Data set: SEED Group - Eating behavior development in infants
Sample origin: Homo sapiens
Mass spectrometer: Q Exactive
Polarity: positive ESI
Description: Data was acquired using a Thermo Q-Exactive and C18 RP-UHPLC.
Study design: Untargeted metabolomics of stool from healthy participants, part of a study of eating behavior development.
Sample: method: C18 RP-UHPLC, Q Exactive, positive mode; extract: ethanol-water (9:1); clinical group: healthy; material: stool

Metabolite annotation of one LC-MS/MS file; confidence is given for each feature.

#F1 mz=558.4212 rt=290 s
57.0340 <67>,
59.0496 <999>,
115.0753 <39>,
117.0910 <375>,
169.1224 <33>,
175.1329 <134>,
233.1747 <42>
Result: [M+NH4]+ of C27H56O10: PPG (9), CC(O)COC(C)COC(C)COC(C)COC(C)COC(C)COC(C)COC(C)COC(C)CO. Confidence 0.97.
Candidates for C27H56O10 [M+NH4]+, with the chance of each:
PPG (9), CC(O)COC(C)COC(C)COC(C)COC(C)COC(C)COC(C)COC(C)COC(C)CO, p=0.97
something else, p=0.03
Assigned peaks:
233.1747 C12H25O4+
175.1329 C9H19O3+
117.0910 C6H13O2+
59.0496 C3H7O+
57.0340 C3H5O+

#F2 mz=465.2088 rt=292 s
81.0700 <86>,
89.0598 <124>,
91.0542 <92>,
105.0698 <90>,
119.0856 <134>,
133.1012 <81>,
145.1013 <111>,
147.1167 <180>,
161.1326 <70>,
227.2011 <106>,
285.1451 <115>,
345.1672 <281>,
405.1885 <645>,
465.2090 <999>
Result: C22H34NaO9+; most likely C22H34O9 as [M+Na]+. No structure assigned. Confidence 0.96.
Assigned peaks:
465.2090 C22H34NaO9+ precursor
405.1885 C20H30NaO7+ (C2H4O2 lost)
345.1672 C18H26NaO5+
285.1451 C16H22NaO3+
227.2011 C14H27O2+
161.1326 C12H17+
147.1167 C11H15+
145.1013 C11H13+
119.0856 C9H11+
105.0698 C8H9+
91.0542 C7H7+
89.0598 C4H9O2+
81.0700 C6H9+

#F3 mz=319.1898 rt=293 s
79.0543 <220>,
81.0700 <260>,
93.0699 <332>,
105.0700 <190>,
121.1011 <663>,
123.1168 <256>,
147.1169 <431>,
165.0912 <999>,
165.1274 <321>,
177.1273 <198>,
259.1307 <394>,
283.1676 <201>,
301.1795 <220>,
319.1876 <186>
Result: Composition C19H27O4+; not identified further. Confidence 0.98.
Assigned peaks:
319.1876 C19H27O4+ precursor
301.1795 C19H25O3+ (H2O lost)
283.1676 C19H23O2+ (2 H2O lost)
177.1273 C12H17O+
165.1274 C11H17O+
165.0912 C10H13O2+
147.1169 C11H15+
123.1168 C9H15+
121.1011 C9H13+
105.0700 C8H9+
93.0699 C7H9+
81.0700 C6H9+
79.0543 C6H7+

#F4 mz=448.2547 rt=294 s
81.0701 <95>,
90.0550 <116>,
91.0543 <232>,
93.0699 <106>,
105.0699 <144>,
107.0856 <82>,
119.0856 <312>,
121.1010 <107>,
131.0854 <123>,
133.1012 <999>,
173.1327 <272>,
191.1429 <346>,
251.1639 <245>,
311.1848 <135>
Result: Composition C21H38NO9+; not identified further. Confidence 0.97.
Assigned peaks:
311.1848 C17H27O5+
251.1639 C15H23O3+
191.1429 C13H19O+
173.1327 C13H17+
131.0854 C10H11+
121.1010 C9H13+
119.0856 C9H11+
107.0856 C8H11+
105.0699 C8H9+
93.0699 C7H9+
91.0543 C7H7+
81.0701 C6H9+

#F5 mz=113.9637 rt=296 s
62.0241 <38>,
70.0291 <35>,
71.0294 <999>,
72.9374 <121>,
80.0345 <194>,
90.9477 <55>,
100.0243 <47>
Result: Unassigned.

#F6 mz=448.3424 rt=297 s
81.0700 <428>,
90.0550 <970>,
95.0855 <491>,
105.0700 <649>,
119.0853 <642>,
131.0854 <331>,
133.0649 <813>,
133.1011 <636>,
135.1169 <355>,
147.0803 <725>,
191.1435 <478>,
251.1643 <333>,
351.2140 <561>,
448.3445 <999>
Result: Composition C27H46NO4+; not identified further. Confidence 0.98.
Assigned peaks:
448.3445 C27H46NO4+ precursor
251.1643 C15H23O3+
191.1435 C13H19O+
147.0803 C10H11O+
135.1169 C10H15+
133.0649 C9H9O+
131.0854 C10H11+
119.0853 C9H11+
105.0700 C8H9+
95.0855 C7H11+
90.0550 C3H8NO2+
81.0700 C6H9+

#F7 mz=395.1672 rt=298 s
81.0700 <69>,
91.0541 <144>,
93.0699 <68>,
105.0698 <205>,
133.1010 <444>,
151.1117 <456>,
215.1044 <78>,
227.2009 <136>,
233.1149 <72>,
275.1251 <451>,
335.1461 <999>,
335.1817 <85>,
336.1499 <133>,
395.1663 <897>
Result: C18H28NaO8+; most likely C18H28O8 as [M+Na]+. No structure assigned. Confidence 0.98.
Assigned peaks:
395.1663 C18H28NaO8+ precursor
335.1461 C16H24NaO6+ (C2H4O2 lost)
275.1251 C14H20NaO4+
233.1149 C12H18NaO3+
227.2009 C14H27O2+
215.1044 C12H16NaO2+
151.1117 C10H15O+
105.0698 C8H9+
93.0699 C7H9+
91.0541 C7H7+
81.0700 C6H9+

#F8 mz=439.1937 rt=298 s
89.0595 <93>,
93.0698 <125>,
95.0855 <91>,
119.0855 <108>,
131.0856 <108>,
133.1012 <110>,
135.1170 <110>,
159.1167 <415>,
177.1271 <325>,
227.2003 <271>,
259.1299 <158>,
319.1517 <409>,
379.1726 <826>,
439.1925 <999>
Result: C20H32NaO9+; most likely C20H32O9 as [M+Na]+. No structure assigned. Confidence 0.96.
Assigned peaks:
439.1925 C20H32NaO9+ precursor
379.1726 C18H28NaO7+ (C2H4O2 lost)
319.1517 C16H24NaO5+
259.1299 C14H20NaO3+
227.2003 C14H27O2+
177.1271 C12H17O+
159.1167 C12H15+
135.1170 C10H15+
131.0856 C10H11+
119.0855 C9H11+
95.0855 C7H11+
93.0698 C7H9+
89.0595 C4H9O2+

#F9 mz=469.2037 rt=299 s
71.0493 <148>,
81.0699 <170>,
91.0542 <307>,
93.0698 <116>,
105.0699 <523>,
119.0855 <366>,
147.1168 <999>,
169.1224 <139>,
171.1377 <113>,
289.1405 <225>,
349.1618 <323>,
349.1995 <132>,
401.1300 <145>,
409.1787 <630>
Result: C21H34NaO10+; most likely C21H34O10 as [M+Na]+. No structure assigned. Confidence 0.90.
Assigned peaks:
349.1618 C17H26NaO6+
289.1405 C15H22NaO4+
171.1377 C10H19O2+
169.1224 C10H17O2+
147.1168 C11H15+
119.0855 C9H11+
105.0699 C8H9+
93.0698 C7H9+
91.0542 C7H7+
81.0699 C6H9+
71.0493 C4H7O+

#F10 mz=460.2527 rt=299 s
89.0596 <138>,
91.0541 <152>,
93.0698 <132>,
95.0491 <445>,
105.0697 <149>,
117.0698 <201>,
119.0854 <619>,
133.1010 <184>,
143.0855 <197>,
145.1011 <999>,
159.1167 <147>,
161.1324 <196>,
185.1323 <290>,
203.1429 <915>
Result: C22H38NO9+; most likely C22H34O9 as [M+NH4]+. No structure assigned. Confidence 0.96.
Assigned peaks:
203.1429 C14H19O+
185.1323 C14H17+
161.1324 C12H17+
159.1167 C12H15+
145.1011 C11H13+
143.0855 C11H11+
119.0854 C9H11+
117.0698 C9H9+
105.0697 C8H9+
95.0491 C6H7O+
93.0698 C7H9+
91.0541 C7H7+
89.0596 C4H9O2+

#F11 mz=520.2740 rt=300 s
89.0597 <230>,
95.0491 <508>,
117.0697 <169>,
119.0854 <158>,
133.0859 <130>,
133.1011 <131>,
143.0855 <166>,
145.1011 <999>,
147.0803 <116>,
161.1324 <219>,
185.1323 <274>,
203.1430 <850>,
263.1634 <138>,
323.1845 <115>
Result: C24H42NO11+; most likely C24H38O11 as [M+NH4]+. No structure assigned. Confidence 0.93.
Assigned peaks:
323.1845 C18H27O5+
263.1634 C16H23O3+
203.1430 C14H19O+
185.1323 C14H17+
161.1324 C12H17+
147.0803 C10H11O+
145.1011 C11H13+
143.0855 C11H11+
119.0854 C9H11+
117.0697 C9H9+
95.0491 C6H7O+
89.0597 C4H9O2+

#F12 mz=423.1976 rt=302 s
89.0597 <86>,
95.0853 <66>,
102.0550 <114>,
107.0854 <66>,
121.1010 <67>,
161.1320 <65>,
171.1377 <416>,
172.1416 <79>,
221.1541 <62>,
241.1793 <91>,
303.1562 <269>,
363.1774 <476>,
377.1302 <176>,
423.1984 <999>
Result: C20H32NaO8+; most likely C20H32O8 as [M+Na]+. No structure assigned. Confidence 0.99.
Assigned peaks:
423.1984 C20H32NaO8+ precursor
363.1774 C18H28NaO6+ (C2H4O2 lost)
303.1562 C16H24NaO4+
241.1793 C14H25O3+
221.1541 C14H21O2+
171.1377 C10H19O2+
161.1320 C12H17+
121.1010 C9H13+
107.0854 C8H11+
95.0853 C7H11+
89.0597 C4H9O2+
